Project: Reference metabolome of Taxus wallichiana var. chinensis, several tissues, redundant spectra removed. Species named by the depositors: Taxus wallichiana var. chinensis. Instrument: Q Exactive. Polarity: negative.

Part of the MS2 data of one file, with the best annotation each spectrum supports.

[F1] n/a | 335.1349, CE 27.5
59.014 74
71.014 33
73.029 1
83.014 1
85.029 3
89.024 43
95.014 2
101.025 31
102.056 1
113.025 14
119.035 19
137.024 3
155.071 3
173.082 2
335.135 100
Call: Composition C14H23O9-; not identified further.
Annotated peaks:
  335.135 C14H23O9- (precursor)
  155.071 C8H11O3-
  119.035 C4H7O4-
  113.025 C5H5O3-
  101.025 C4H5O3-
  89.024 C3H5O3-
  85.029 C4H5O2-
  71.014 C3H3O2-
  59.014 C2H3O2-

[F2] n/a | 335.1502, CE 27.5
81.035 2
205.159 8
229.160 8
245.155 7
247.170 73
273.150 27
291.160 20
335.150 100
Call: Likely formula C18H24O6 ([M-H]-, ion C18H23O6-).
Structure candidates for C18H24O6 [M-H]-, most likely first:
  2-[3,5-bis(carboxymethyl)-2,4,6-triethylphenyl]acetic acid, CCc1c(CC(=O)O)c(CC)c(CC(=O)O)c(CC)c1CC(=O)O, p=0.10
  CCCC1C2=C(CCC3=C(CC1CC)C(=O)OC3O)C(O)OC2=O, p=0.07
  CC(=CCC12CC3(C)CC(C(=O)O)(C1)CC(C(=O)O)(C3)C2)C(=O)O, p=0.03
  not listed, p=0.80
Annotated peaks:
  335.150 C18H23O6- (precursor)
  291.160 C17H23O4- (CO2 lost)
  273.150 C17H21O3- (CH2O3 lost)
  247.170 C16H23O2- (C2O4 lost)
  245.155 C16H21O2- (C2H2O4 lost)
  229.160 C16H21O-
  205.159 C14H21O-

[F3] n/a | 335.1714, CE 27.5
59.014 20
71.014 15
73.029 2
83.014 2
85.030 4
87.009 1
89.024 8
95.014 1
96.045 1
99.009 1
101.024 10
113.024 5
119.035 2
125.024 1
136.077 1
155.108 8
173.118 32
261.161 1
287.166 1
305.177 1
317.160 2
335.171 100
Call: Likely formula C15H28O8 ([M-H]-, ion C15H27O8-).
Structure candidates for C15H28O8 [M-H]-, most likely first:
  O=C(O)CCCCCCCCOC1OC(CO)C(O)C(O)C1O (in silico), p=0.16
  not listed, p=0.84
Annotated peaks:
  335.171 C15H27O8- (precursor)
  317.160 C15H25O7- (H2O lost)
  173.118 C9H17O3-
  155.108 C9H15O2-
  119.035 C4H7O4-
  113.024 C5H5O3-
  101.024 C4H5O3-
  89.024 C3H5O3-
  85.030 C4H5O2-
  83.014 C4H3O2-
  73.029 C3H5O2-
  71.014 C3H3O2-
  59.014 C2H3O2-
